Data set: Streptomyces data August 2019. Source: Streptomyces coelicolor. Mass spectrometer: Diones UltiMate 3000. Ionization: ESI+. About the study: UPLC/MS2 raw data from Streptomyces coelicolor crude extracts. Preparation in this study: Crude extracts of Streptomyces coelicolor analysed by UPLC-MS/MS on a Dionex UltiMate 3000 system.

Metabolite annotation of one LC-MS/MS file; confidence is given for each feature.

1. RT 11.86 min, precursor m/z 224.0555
ms2 = [(162.054, 100, "C9H8NO2+ loss of CH2O3"), (180.065, 16, "C9H10NO3+ loss of CO2"), (138.018, 13, "C6H4NO3+ loss of C4H6O2"), (87.044, 12, "C4H7O2+"), (60.045, 11, "C2H6NO+"), (136.075, 11, "C8H10NO+ loss of C2O4"), (182.081, 8), (206.117, 7), (150.054, 6, "C8H8NO2+ loss of C2H2O3"), (178.049, 6, "C9H8NO3+ loss of CH2O2"), (178.086, 5), (156.029, 3), (119.049, 3), (164.070, 2)]
Result: Ion C10H10NO5+, likely [M+H]+ of C10H9NO5; structure open. (p = 0.87)

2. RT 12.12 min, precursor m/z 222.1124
ms2 = [(222.111, 100, "C12H16NO3+ (precursor)"), (204.101, 67, "C12H14NO2+ loss of H2O"), (176.106, 50, "C11H14NO+ loss of CH2O2"), (160.075, 23, "C10H10NO+ loss of C2H6O2"), (162.090, 23, "C10H12NO+ loss of C2H4O2"), (162.054, 19, "C9H8NO2+ loss of C3H8O"), (164.070, 17, "C9H10NO2+ loss of C3H6O"), (145.052, 12, "C9H7NO+•"), (204.064, 11), (152.070, 8, "C8H10NO2+ loss of C4H6O"), (139.017, 7), (146.058, 7), (71.978, 6)]
Result: Ion C12H16NO3+, likely [M+H]+ of C12H15NO3; structure open. (p = 0.91)

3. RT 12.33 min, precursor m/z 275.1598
ms2 = [(86.097, 100, "C5H12N+"), (132.102, 70, "C6H14NO2+"), (74.061, 67, "C3H8NO+"), (116.071, 38, "C5H10NO2+"), (144.065, 17, "C6H10NO3+"), (126.055, 4), (70.066, 4), (257.043, 3), (215.033, 3), (211.143, 2), (183.148, 2), (56.050, 2), (142.917, 2), (68.993, 2)]
Result: Ion C12H23N2O5+, likely [M+H]+ of C12H22N2O5; structure open. Class: Carboxylic acids and derivatives. (p = 1.00)

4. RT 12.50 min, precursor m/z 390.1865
ms2 = [(102.055, 100, "C4H8NO2+"), (197.127, 27, "C10H17N2O2+"), (243.133, 25, "C11H19N2O4+"), (130.050, 21, "C5H8NO3+"), (86.097, 20, "C5H12N+"), (112.039, 18, "C5H6NO2+"), (84.045, 15, "C4H6NO+"), (132.102, 14, "C6H14NO2+"), (241.082, 10, "C10H13N2O5+"), (199.071, 10, "C8H11N2O4+"), (213.087, 7, "C9H13N2O4+"), (129.065, 7, "C5H9N2O2+"), (60.045, 6, "C2H6NO+"), (91.877, 5)]
Result: Ion C16H28N3O8+, likely [M+H]+ of C16H27N3O8; structure open. (p = 0.99)

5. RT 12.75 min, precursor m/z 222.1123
ms2 = [(222.112, 100, "C12H16NO3+ (precursor)"), (204.101, 80, "C12H14NO2+ loss of H2O"), (176.106, 51, "C11H14NO+ loss of CH2O2"), (164.069, 23, "C9H10NO2+ loss of C3H6O"), (162.091, 14, "C10H12NO+ loss of C2H4O2"), (152.070, 5, "C8H10NO2+ loss of C4H6O"), (87.047, 5), (180.065, 4, "C9H10NO3+ loss of C3H6"), (83.977, 3), (57.945, 3)]
Result: Ion C12H16NO3+, likely [M+H]+ of C12H15NO3; structure open. (p = 0.96)

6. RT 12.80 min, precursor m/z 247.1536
ms2 = [(95.086, 100, "C7H11+"), (193.122, 28, "C12H17O2+ loss of 3 H2O"), (211.132, 22, "C12H19O3+ loss of 2 H2O"), (229.142, 15, "C12H21O4+ loss of H2O"), (146.982, 9), (153.091, 8, "C9H13O2+ loss of C3H10O3")]
Result: Ion C12H23O5+, likely [M+H]+ of C12H22O5; structure open. (p = 0.82)

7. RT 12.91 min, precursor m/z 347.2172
ms2 = [(128.107, 100, "C7H14NO+"), (86.097, 81, "C5H12N+"), (132.102, 75, "C6H14NO2+"), (174.112, 19, "C8H16NO3+"), (156.101, 18, "C8H14NO2+"), (57.069, 4, "C4H9+"), (79.869, 4)]
Result: The ion is C16H31N2O6+. (p = 1.00).
Chance of each structure for C8H15NO3 [2M+H]+: 30% N-acetyl-l-leucine, CC(=O)NC(CC(C)C)C(=O)O | 5% N-Acetyl-allo-isoleucine, CCC(C)C(NC(C)=O)C(=O)O | 4% N-acetyl-d-norleucine, CCCCC(NC(C)=O)C(=O)O | 61% none of these

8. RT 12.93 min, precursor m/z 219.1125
ms2 = [(120.081, 100, "C8H10N+ loss of C4H5NO2"), (219.112, 17, "C12H15N2O2+ (precursor)"), (191.117, 12, "C11H15N2O+ loss of CO"), (146.096, 8, "C10H12N+ loss of C2H3NO2"), (144.044, 7, "C9H6NO+ loss of C3H9NO"), (174.091, 6, "C11H12NO+ loss of CH3NO"), (72.045, 4, "C3H6NO+"), (160.076, 4), (91.883, 3), (173.059, 3), (201.103, 2), (148.075, 2), (128.058, 2), (91.054, 2)]
Result: The ion is C12H15N2O2+. (p = 1.00).
Chance of each structure for C12H14N2O2 [M+H]+: 46% Cyclo(L-Phe-Ala), CC1NC(=O)C(Cc2ccccc2)NC1=O | 54% none of these

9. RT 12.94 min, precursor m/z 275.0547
ms2 = [(215.033, 100, "C12H7O4+ loss of C2H4O2"), (257.044, 64, "C14H9O5+ loss of H2O"), (187.039, 38, "C11H7O3+ loss of C3H4O3"), (116.070, 20), (229.050, 17, "C13H9O4+ loss of CH2O2"), (275.053, 9, "C14H11O6+ (precursor)"), (232.095, 9), (232.149, 7), (161.059, 7, "C10H9O2+"), (51.007, 5, "H3O3+")]
Result: Ion C14H11O6+, likely [M+H]+ of C14H10O6; structure open. (p = 0.93).
Chance of each structure for C14H10O6 [M+H]+: 14% Juglomycin b, O=C1CC(O)C(C2=CC(=O)c3c(O)cccc3C2=O)O1 | 3% C=C1OC(=O)c2c(cc3cc(O)cc(O)c3c2O)C1O | 83% none of these

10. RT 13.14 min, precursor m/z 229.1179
ms2 = [(86.097, 100, "C5H12N+"), (183.112, 79, "C9H15N2O2+ loss of CH2O2"), (98.024, 48, "C4H4NO2+"), (211.095, 20), (113.060, 17, "C6H9O2+"), (166.086, 16, "C9H12NO2+ loss of CH5NO2"), (127.050, 12, "C5H7N2O2+"), (172.006, 11), (69.071, 10, "C5H9+"), (115.050, 10, "C4H7N2O2+"), (91.883, 7), (62.966, 7), (113.047, 6)]
Result: Ion C10H17N2O4+, likely [M+H]+ of C10H16N2O4; structure open. (p = 0.96).
Chance of each structure for C10H16N2O4 [M+H]+: 16% CC(C)CC(NC(=O)C=CC(N)=O)C(=O)O (in silico) | 5% CCC(C)C(NC(=O)C=CC(N)=O)C(=O)O (in silico) | 79% none of these

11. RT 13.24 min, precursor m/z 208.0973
ms2 = [(120.081, 100, "C8H10N+ phenylalanine immonium"), (166.086, 32, "C9H12NO2+ loss of C2H2O"), (162.091, 14, "C10H12NO+ loss of CH2O2"), (149.059, 2, "C9H9O2+ (piece *C(Cc1ccccc1)C(=O)O)"), (136.075, 2), (148.075, 1), (131.049, 1, "C9H7O+ loss of C2H7NO2")]
Result: C11H13NO3, seen as [M+H]+. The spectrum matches N-acetylphenylalanine, CC(=O)NC(Cc1ccccc1)C(=O)O (MSI level 2). Stereochemistry is not determined.

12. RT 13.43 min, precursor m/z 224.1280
ms2 = [(224.127, 100, "C12H18NO3+ (precursor)"), (206.117, 46, "C12H16NO2+ loss of H2O"), (152.070, 16, "C8H10NO2+ loss of C4H8O"), (178.086, 13, "C10H12NO2+ loss of C2H6O"), (164.107, 12, "C10H14NO+ loss of C2H4O2"), (182.081, 11, "C9H12NO3+ loss of C3H6"), (136.075, 11, "C8H10NO+ loss of C4H8O2"), (164.070, 7, "C9H10NO2+ loss of C3H8O"), (178.122, 7, "C11H16NO+ loss of CH2O2"), (180.100, 6, "C10H14NO2+ loss of C2H4O"), (118.032, 5), (210.977, 5), (206.079, 5), (120.081, 4, "C8H10N+")]
Result: The ion is C12H18NO3+. (p = 1.00)

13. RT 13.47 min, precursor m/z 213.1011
ms2 = [(195.091, 100, "C13H11N2+ loss of H2O"), (213.101, 51, "C13H13N2O+ (precursor)"), (70.066, 4), (86.097, 3), (185.070, 2), (87.100, 2), (95.086, 1), (185.154, 1), (67.055, 1), (88.103, 1), (69.071, 1), (85.065, 1), (167.082, 1), (153.054, 1)]
Result: Ion C13H13N2O+, likely [M+H]+ of C13H12N2O; structure open. (p = 0.99).
Chance of each structure for C13H12N2O [M+H]+: 17% Cordysinin C, CC(O)c1nccc2c1[nH]c1ccccc12 | 5% 2-(9H-beta-Carbolin-1-yl)ethanol, OCCc1nccc2c1[nH]c1ccccc12 | 3% 1-(9H-pyrido[3,4-b]indol-3-yl)ethanol, CC(O)c1cc2c(cn1)[nH]c1ccccc12 | 75% none of these

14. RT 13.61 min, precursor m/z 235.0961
ms2 = [(217.085, 100, "C13H13O3+ loss of H2O"), (189.090, 43, "C12H13O2+ loss of CH2O2"), (120.081, 18), (148.075, 11), (123.044, 7, "C7H7O2+"), (235.096, 6, "C13H15O4+ (precursor)"), (171.079, 4), (199.075, 3), (147.080, 3), (193.050, 3), (151.039, 2), (55.019, 2), (59.006, 2)]
Result: Level 4: C13H14O4 | [M+H]+.

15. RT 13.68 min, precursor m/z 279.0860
ms2 = [(243.064, 100, "C14H11O4+ loss of 2 H2O"), (149.023, 42, "C8H5O3+"), (219.064, 40, "C12H11O4+ loss of C2H4O2"), (191.070, 22, "C11H11O3+ loss of C3H4O3"), (261.074, 15, "C14H13O5+ loss of H2O"), (215.070, 15, "C13H11O3+ loss of CH2O2 + H2O"), (279.086, 11, "C14H15O6+ (precursor)"), (175.075, 10, "C11H11O2+"), (146.060, 6), (174.054, 6), (201.055, 6, "C12H9O3+ loss of C2H6O3"), (173.059, 5, "C11H9O2+"), (193.085, 5, "C11H13O3+ loss of C3H2O3"), (175.123, 5)]
Result: Ion C14H15O6+, likely [M+H]+ of C14H14O6; structure open. (p = 0.95)

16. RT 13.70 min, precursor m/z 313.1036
ms2 = [(313.103, 100, "C14H13N6O3+ (precursor)"), (176.056, 68, "C7H6N5O+"), (158.000, 59), (295.092, 42, "C14H11N6O2+ loss of H2O"), (120.044, 20, "C7H6NO+"), (269.115, 9, "C13H13N6O+ loss of CO2"), (194.066, 8, "C7H8N5O2+"), (108.056, 6, "C5H6N3+"), (91.055, 5), (96.112, 5), (78.055, 4), (52.939, 4), (197.814, 4), (82.906, 4)]
Result: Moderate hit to Pteroic acid, Nc1nc(=O)c2nc(CNc3ccc(C(=O)O)cc3)cnc2[nH]1; C14H12N6O3 as [M+H]+. The formula is firmer than the structure.

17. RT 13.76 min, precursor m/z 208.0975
ms2 = [(120.081, 100, "C8H10N+ phenylalanine immonium"), (166.086, 32, "C9H12NO2+ loss of C2H2O"), (162.091, 16, "C10H12NO+ loss of CH2O2"), (136.075, 12), (135.067, 4), (190.122, 4), (148.075, 3), (164.106, 3), (134.060, 3), (149.060, 2, "C9H9O2+ (piece *C(Cc1ccccc1)C(=O)O)"), (131.049, 1, "C9H7O+ loss of C2H7NO2")]
Result: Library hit: N-acetylphenylalanine; C11H13NO3; [M+H]+; CC(=O)NC(Cc1ccccc1)C(=O)O. Isomers are not excluded.

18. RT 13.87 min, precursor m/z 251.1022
ms2 = [(146.060, 100, "C9H8NO+"), (174.054, 58, "C10H8NO2+ loss of C2H7NO2"), (88.040, 55, "C3H6NO2+"), (94.065, 50, "C6H8N+ (piece *c1ccccc1N)"), (192.065, 34, "C10H10NO3+ (piece *C(CC(=O)c1ccccc1N)C(=O)O)"), (158.044, 27, "C6H8NO4+ (piece *C(=O)CC(NC(C)=O)C(=O)O)"), (130.050, 25, "C5H8NO3+ (piece *CC(NC(C)=O)C(=O)O)"), (70.029, 14, "C3H4NO+"), (120.044, 14, "C7H6NO+ (piece *C(=O)c1ccccc1N)"), (150.055, 12, "C8H8NO2+"), (60.045, 8, "C2H6NO+"), (209.091, 7, "C10H13N2O3+ loss of C2H2O"), (136.076, 5, "C8H10NO+ (piece *CC(=O)c1ccccc1N)"), (116.034, 4, "C4H6NO3+ (piece *C(NC(C)=O)C(=O)O)")]
Result: C12H14N2O4, [M+H]+, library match (level 2). SMILES CC(=O)NC(CC(=O)c1ccccc1N)C(=O)O A positional isomer or stereoisomer could give the same spectrum.

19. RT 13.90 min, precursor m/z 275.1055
ms2 = [(116.071, 100, "C5H10NO2+"), (104.053, 33, "C4H10NS+"), (70.066, 24, "C4H8N+"), (56.050, 4, "C3H6N+"), (61.011, 4), (150.860, 3), (170.997, 3), (250.958, 3), (91.883, 3), (253.023, 3), (52.964, 2), (166.014, 2), (107.931, 2), (54.989, 2)]
Result: Ion C11H19N2O4S+, likely [M+H]+ of C11H18N2O4S; structure open. (p = 0.98).
Chance of each structure for C11H18N2O4S [M+H]+: 23% CSCCC(NC=O)C(=O)N1CCCC1C(=O)O (in silico) | 77% none of these

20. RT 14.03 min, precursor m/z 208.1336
ms2 = [(120.081, 100, "C8H10N+ loss of C4H8O2"), (166.086, 30, "C9H12NO2+ loss of C3H6"), (208.132, 24, "C12H18NO2+ (precursor)"), (162.091, 15, "C10H12NO+ loss of C2H6O"), (136.075, 9, "C8H10NO+ loss of C4H8O"), (190.122, 4), (135.068, 3), (148.075, 3), (164.106, 2), (134.060, 2), (149.059, 1), (131.049, 1)]
Result: The ion is C12H18NO2+. (p = 1.00)

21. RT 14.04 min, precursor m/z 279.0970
ms2 = [(174.054, 100, "C10H8NO2+"), (146.059, 85, "C9H8NO+"), (94.065, 42, "C6H8N+"), (149.023, 39, "C8H5O3+"), (192.065, 35, "C10H10NO3+ loss of C3H5NO2"), (88.040, 31, "C3H6NO2+"), (158.044, 26, "C6H8NO4+"), (130.050, 19, "C5H8NO3+"), (261.075, 18), (70.029, 14, "C3H4NO+"), (202.049, 13, "C11H8NO3+ loss of C2H7NO2"), (243.065, 13), (175.122, 12), (191.117, 10, "C11H15N2O+ loss of C2O4")]
Result: Ion C13H15N2O5+, likely [M+H]+ of C13H14N2O5; structure open. (p = 0.99).
Chance of each structure for C13H14N2O5 [M+H]+: 12% CC(=O)C(=O)NC(CC(=O)c1ccccc1N)C(=O)O | 88% none of these

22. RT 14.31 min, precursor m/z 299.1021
ms2 = [(188.070, 100, "C11H10NO2+"), (146.059, 42, "C9H8NO+"), (112.039, 28, "C5H6NO2+"), (132.102, 28), (144.080, 6, "C10H10N+"), (170.058, 4), (104.039, 4), (118.065, 3), (269.703, 3), (174.100, 3), (93.993, 3), (55.975, 2), (61.980, 2)]
Result: Ion C16H15N2O4+, likely [M+H]+ of C16H14N2O4; structure open. (p = 0.99).
Chance of each structure for C16H14N2O4 [M+H]+: 11% 2-(2-furylcarbonylamino)-3-indol-3-ylpropanoic acid, O=C(NC(Cc1c[nH]c2ccccc12)C(=O)O)c1ccco1 | 89% none of these

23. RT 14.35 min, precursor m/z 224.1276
ms2 = [(224.127, 100, "C12H18NO3+ (precursor)"), (206.117, 39, "C12H16NO2+ loss of H2O"), (178.122, 25, "C11H16NO+ loss of CH2O2"), (164.107, 13, "C10H14NO+ loss of C2H4O2"), (152.070, 12, "C8H10NO2+ loss of C4H8O"), (164.070, 11, "C9H10NO2+ loss of C3H8O"), (136.075, 9, "C8H10NO+ loss of C4H8O2"), (188.106, 6, "C12H14NO+ loss of 2 H2O"), (150.091, 5, "C9H12NO+ loss of C3H6O2"), (182.080, 4, "C9H12NO3+ loss of C3H6"), (178.085, 4, "C10H12NO2+ loss of C2H6O"), (180.101, 4, "C10H14NO2+ loss of C2H4O"), (176.038, 3), (206.081, 3)]
Result: The ion is C12H18NO3+. (p = 1.00)

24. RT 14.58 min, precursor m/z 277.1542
ms2 = [(136.075, 100, "C8H10NO+"), (86.097, 28, "C5H12N+"), (107.049, 23, "C7H7O+"), (171.112, 19, "C8H15N2O2+"), (277.154, 18, "C15H21N2O3+ (precursor)"), (249.159, 13, "C14H21N2O2+ loss of CO"), (204.137, 10), (232.133, 8, "C14H18NO2+ loss of CH3NO"), (259.059, 8), (114.091, 5), (123.044, 3), (235.059, 3), (151.038, 3), (174.003, 2)]
Result: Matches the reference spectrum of Cyclo(Tyr-Leu). Formula C15H20N2O3, ion [M+H]+, structure CC(C)CC1NC(=O)C(Cc2ccc(O)cc2)NC1=O. A positional isomer or stereoisomer could give the same spectrum.

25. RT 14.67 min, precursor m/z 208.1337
ms2 = [(120.081, 100, "C8H10N+ loss of C4H8O2"), (166.086, 33, "C9H12NO2+ loss of C3H6"), (208.132, 25, "C12H18NO2+ (precursor)"), (162.091, 15, "C10H12NO+ loss of C2H6O"), (136.075, 9, "C8H10NO+ loss of C4H8O"), (190.122, 3), (135.067, 3), (148.075, 3), (164.107, 2), (149.059, 2), (134.060, 2), (131.049, 1), (103.054, 1)]
Result: The ion is C12H18NO2+. (p = 1.00)

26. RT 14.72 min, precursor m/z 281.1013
ms2 = [(263.090, 100, "C14H15O5+ loss of H2O"), (161.059, 18, "C10H9O2+"), (203.069, 13, "C12H11O3+ loss of C2H6O3"), (245.080, 7, "C14H13O4+ loss of 2 H2O"), (127.039, 6, "C6H7O3+"), (221.079, 5, "C12H13O4+ loss of C2H4O2"), (163.038, 5, "C9H7O3+"), (155.069, 4), (227.069, 3), (175.076, 3), (95.049, 3), (137.060, 2), (258.308, 2), (281.104, 2, "C14H17O6+ (precursor)")]
Result: Ion C14H17O6+, likely [M+H]+ of C14H16O6; structure open. (p = 0.75)

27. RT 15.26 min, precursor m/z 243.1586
ms2 = [(109.101, 100, "C8H13+"), (207.137, 24, "C13H19O2+ loss of 2 H2O"), (225.148, 14, "C13H21O3+ loss of H2O"), (67.055, 14, "C5H7+"), (127.039, 11, "C6H7O3+"), (69.070, 11, "C5H9+"), (157.085, 10, "C8H13O3+ loss of C5H10O"), (243.158, 9, "C13H23O4+ (precursor)"), (107.086, 8, "C8H11+"), (83.049, 7, "C5H7O+"), (169.086, 6, "C9H13O3+ loss of C4H10O"), (81.070, 5, "C6H9+"), (141.054, 5, "C7H9O3+"), (93.070, 5, "C7H9+")]
Result: Ion C13H23O4+, likely [M+H]+ of C13H22O4; structure open. (p = 0.92)

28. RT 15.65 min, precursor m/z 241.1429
ms2 = [(199.132, 100, "C11H19O3+ loss of C2H2O"), (181.122, 99, "C11H17O2+ loss of C2H4O2"), (107.086, 95, "C8H11+"), (205.122, 44, "C13H17O2+ loss of 2 H2O"), (223.131, 29, "C13H19O3+ loss of H2O"), (241.142, 27, "C13H21O4+ (precursor)"), (119.085, 26, "C9H11+"), (141.091, 25, "C8H13O2+"), (81.070, 22, "C6H9+"), (71.050, 20, "C4H7O+"), (95.086, 18, "C7H11+"), (135.116, 15, "C10H15+"), (79.055, 14, "C6H7+"), (171.101, 13, "C9H15O3+ loss of C4H6O")]
Result: Ion C13H21O4+, likely [M+H]+ of C13H20O4; structure open. (p = 0.89)

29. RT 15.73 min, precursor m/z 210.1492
ms2 = [(210.148, 100, "C12H20NO2+ (precursor)"), (120.081, 25, "C8H10N+ loss of C4H10O2"), (164.070, 11), (121.084, 10), (138.091, 9, "C8H12NO+ loss of C4H8O"), (122.087, 9), (151.075, 8, "C9H11O2+ loss of C3H9N"), (168.091, 7), (192.137, 6, "C12H18NO+ loss of H2O"), (150.091, 3, "C9H12NO+ loss of C3H8O"), (136.075, 3, "C8H10NO+ loss of C4H10O"), (162.091, 2, "C10H12NO+ loss of C2H8O"), (164.107, 2, "C10H14NO+ loss of C2H6O"), (164.096, 2)]
Result: Ion C12H20NO2+, likely [M+H]+ of C12H19NO2; structure open. (p = 0.96).
Chance of each structure for C12H19NO2 [M+H]+: 19% Fepradinol, CC(C)(CO)NCC(O)c1ccccc1 | 81% none of these

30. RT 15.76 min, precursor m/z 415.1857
ms2 = [(166.086, 100, "C9H12NO2+"), (120.081, 99, "C8H10N+"), (162.091, 83, "C10H12NO+"), (137.045, 45), (261.075, 31, "C14H13O5+"), (191.070, 24, "C11H11O3+"), (208.096, 12, "C11H14NO3+"), (219.065, 9, "C12H11O4+"), (149.023, 8, "C8H5O3+"), (190.085, 8, "C11H12NO2+"), (208.133, 7, "C12H18NO2+"), (97.028, 3), (95.095, 2), (291.292, 2)]
Result: The ion is C22H27N2O6+. (p = 0.98).
Chance of each structure for C11H13NO3 [2M+H]+: 30% N-acetylphenylalanine, CC(=O)NC(Cc1ccccc1)C(=O)O | 70% none of these

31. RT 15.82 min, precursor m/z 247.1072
ms2 = [(188.070, 100, "C11H10NO2+ (piece *C(Cc1c[nH]c2ccccc12)C(=O)O)"), (159.091, 78, "C10H11N2+ tryptophan immonium"), (201.102, 54, "C12H13N2O+ loss of CH2O2"), (130.065, 25, "C9H8N+ indolylmethyl (quinolinium)"), (146.060, 14, "C9H8NO+"), (187.086, 12, "C11H11N2O+ loss of C2H4O2"), (205.097, 10, "C11H13N2O2+ loss of C2H2O"), (170.059, 8, "C11H8NO+ loss of C2H7NO2"), (132.080, 5, "C9H10N+ (piece *Cc1c[nH]c2ccccc12)"), (184.075, 3, "C12H10NO+ loss of CH5NO2"), (160.075, 3, "C10H10NO+ loss of C3H5NO2"), (169.075, 2, "C11H9N2+ loss of C2H6O3"), (229.096, 2, "C13H13N2O2+ loss of H2O"), (88.039, 2, "C3H6NO2+")]
Result: N-Acetyltryptophan, C13H14N2O3, [M+H]+, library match (level 2). SMILES CC(=O)NC(Cc1c[nH]c2ccccc12)C(=O)O

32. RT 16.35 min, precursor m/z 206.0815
ms2 = [(160.075, 100, "C10H10NO+ loss of CH2O2"), (188.070, 100, "C11H10NO2+ loss of H2O"), (118.065, 68, "C8H8N+ (piece *c1c[nH]c2ccccc12)"), (130.065, 68, "C9H8N+ indolylmethyl (quinolinium)"), (206.080, 67, "C11H12NO3+ (precursor)"), (146.060, 64, "C9H8NO+ loss of C2H4O2"), (170.059, 28, "C11H8NO+ loss of 2 H2O"), (164.070, 17), (132.081, 16, "C9H10N+ (piece *Cc1c[nH]c2ccccc12)"), (144.080, 15, "C10H10N+ loss of CH2O3"), (136.075, 11), (131.073, 3), (115.055, 2, "C9H7+ loss of C2H5NO3"), (119.049, 2)]
Result: C11H11NO3, seen as [M+H]+. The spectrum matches Indolelactic acid, O=C(O)C(O)Cc1c[nH]c2ccccc12 (MSI level 2).

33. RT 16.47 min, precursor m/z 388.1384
ms2 = [(217.049, 100, "C12H9O4+"), (301.070, 88, "C16H13O6+ loss of C4H9NO"), (70.066, 31, "C4H8N+"), (259.059, 28, "C14H11O5+"), (352.116, 16, "C20H18NO5+ loss of 2 H2O"), (370.128, 8, "C20H20NO6+ loss of H2O"), (225.131, 7), (283.060, 6, "C16H11O5+"), (243.029, 4, "C13H7O5+"), (193.049, 4, "C10H9O4+"), (224.128, 4), (114.092, 3), (253.971, 2), (189.055, 2)]
Result: Ion C20H22NO7+, likely [M+H]+ of C20H21NO7; structure open. (p = 0.78)
